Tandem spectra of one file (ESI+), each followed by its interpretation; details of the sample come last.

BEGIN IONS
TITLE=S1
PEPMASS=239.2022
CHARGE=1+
83.0848 19 C6H11+
95.0847 12 C7H11+
97.1011 16 C7H13+
109.1012 8 C8H13+
111.1190 9
123.1177 19 C9H15+
125.0971 7 C8H13O+
129.0912 7 C7H13O2+
143.1076 13 C8H15O2+ loss of C7H12
147.1162 9
157.1232 16 C9H17O2+ loss of C6H10
165.1276 9 C11H17O+ loss of C4H10O
169.1216 9 C10H17O2+ loss of C5H10
179.1796 23 C13H23+ loss of C2H4O2
203.1812 20 C15H23+ loss of 2 H2O
221.1913 100 C15H25O+ loss of H2O
222.1906 10
239.2017 65 C15H27O2+ precursor
END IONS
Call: C15H27O2+; most likely C15H26O2 as [M+H]+. No structure assigned. Estimated probability 0.93. Retention 8.2 min.

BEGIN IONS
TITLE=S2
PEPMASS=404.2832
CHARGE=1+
75.0254 10 C3H7S+
85.1013 16 C6H13+
102.0541 9 C4H8NO2+
125.0969 10 C8H13O+
149.0254 20
166.0543 100 C5H12NO3S+
197.0822 10 C10H13O4+
258.0112 10
276.1580 18
295.1663 15
325.1716 11
338.2307 13
340.2856 70 C20H38NO3+ loss of CH4OS
341.2867 17
361.3029 16
379.2538 10
385.3024 17
404.2838 60 C21H42NO4S+ precursor
END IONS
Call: The ion is C21H42NO4S+. Class: Carboxylic acids and derivatives. Estimated probability 0.94. Retention 8.3 min.
Possible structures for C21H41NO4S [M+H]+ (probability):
- 20% 2-(hexadecanoylamino)-3-methylsulfinylbutanoic acid, CCCCCCCCCCCCCCCC(=O)NC(C(=O)O)C(C)S(C)=O
- 4% 2-(hexadecanoylamino)-4-methylsulfinylbutanoic acid, CCCCCCCCCCCCCCCC(=O)NC(CCS(C)=O)C(=O)O (in silico)
- 76% other

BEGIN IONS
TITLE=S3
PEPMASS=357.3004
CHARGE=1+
95.0852 38 C7H11+
97.1031 13 C7H13+
109.1034 14
135.1161 21 C10H15+
149.1321 15 C11H17+
152.1484 13
171.1106 13
206.2020 14
234.9919 14
247.2431 38 C18H31+
248.2419 14
265.2520 100 C18H33O+ loss of C3H8O3
266.2535 16
277.2159 15 C18H29O2+ loss of C3H12O2
339.2932 37 C21H39O3+ loss of H2O
340.2876 14
347.2166 13
355.2490 16
END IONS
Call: The ion is C21H41O4+. Estimated probability 0.99. Retention 8.4 min.

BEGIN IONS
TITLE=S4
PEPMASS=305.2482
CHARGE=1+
81.0690 8 C6H9+
107.0831 6
121.1004 10 C9H13+
123.1171 4 C9H15+
131.0864 5 C10H11+
133.1010 7 C10H13+
135.1175 6 C10H15+
137.1329 5 C10H17+
163.1515 10
175.1129 7 C12H15O+
189.1334 7
208.1477 6
221.1551 17 C14H21O2+ loss of C6H12
236.1754 6
245.2289 7 C18H29+ loss of C2H4O2
269.2310 5
287.2396 21 C20H31O+ loss of H2O
305.2483 100 C20H33O2+ precursor
END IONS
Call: The ion is C20H33O2+. Estimated probability 1.00. Retention 9.8 min.

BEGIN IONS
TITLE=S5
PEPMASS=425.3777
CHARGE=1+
87.0791 8 C5H11O+
95.0868 12 C7H11+
121.1011 14 C9H13+
125.0989 10
127.1103 7
135.1157 14 C10H15+
137.1320 13 C10H17+
149.1316 27 C11H17+
151.1473 10 C11H19+
173.1354 8
175.1442 15
177.1641 9 C13H21+
217.2021 16
229.1991 11
301.2448 8
407.3662 33 C30H47+ loss of H2O
408.3727 15
425.3768 100 C30H49O+ precursor
END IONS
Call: The ion is C30H49O+. Estimated probability 0.93. Retention 11.0 min.

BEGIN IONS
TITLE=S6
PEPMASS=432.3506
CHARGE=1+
81.0697 8 C6H9+
97.1026 11 C7H13+
120.0825 76 C8H10N+
124.0871 10
135.0786 8
148.0755 10 C9H10NO+
151.1217 9
165.0912 99 C10H13O2+
166.0882 100 C9H12NO2+
197.0234 8
225.0405 8
230.1826 8
233.0789 9
271.0733 8
375.2034 10
391.2089 7
413.3192 9
430.3952 11
END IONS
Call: [M+H]+ of C27H45NO3: N-Stearoyl phenylalanine, CCCCCCCCCCCCCCCCCC(=O)NC(Cc1ccccc1)C(=O)O, or an isomer much like it. Class: Carboxylic acids and derivatives. Estimated probability 0.91. Retention 11.1 min.
Possible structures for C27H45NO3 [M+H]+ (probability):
- 91% N-Stearoyl phenylalanine, CCCCCCCCCCCCCCCCCC(=O)NC(Cc1ccccc1)C(=O)O
- 9% other

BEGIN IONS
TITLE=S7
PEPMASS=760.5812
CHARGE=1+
184.0737 100 C5H15NO4P+
185.0773 8
756.5699 5
757.5237 13
758.0226 10
758.5283 6
760.5881 30 C42H83NO8P+ precursor
END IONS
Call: [M+H]+ of PC 34:1, C42H82NO8P. Estimated probability 0.93. Retention 11.8 min.

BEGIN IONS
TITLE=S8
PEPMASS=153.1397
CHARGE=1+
108.0817 7 C7H10N+ loss of C2H7N
109.0994 7
111.0912 4 C6H11N2+ loss of C3H6
153.1404 100 C9H17N2+ precursor
END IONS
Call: The ion is C9H17N2+. Estimated probability 0.95. Retention 12.9 min.

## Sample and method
Species: Mus musculus
Acquired on: maXis
Study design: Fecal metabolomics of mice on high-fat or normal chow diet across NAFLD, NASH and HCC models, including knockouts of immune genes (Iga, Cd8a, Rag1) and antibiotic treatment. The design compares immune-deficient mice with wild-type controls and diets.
Health: NASH, obese, no IgM
Extract: ethanol-water (9:1)
Material: feces
Strain: C57Bl/6
Treatment: high-fat diet
Antibiotics: none
Method: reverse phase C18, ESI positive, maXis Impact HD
Time: 11 months
Project: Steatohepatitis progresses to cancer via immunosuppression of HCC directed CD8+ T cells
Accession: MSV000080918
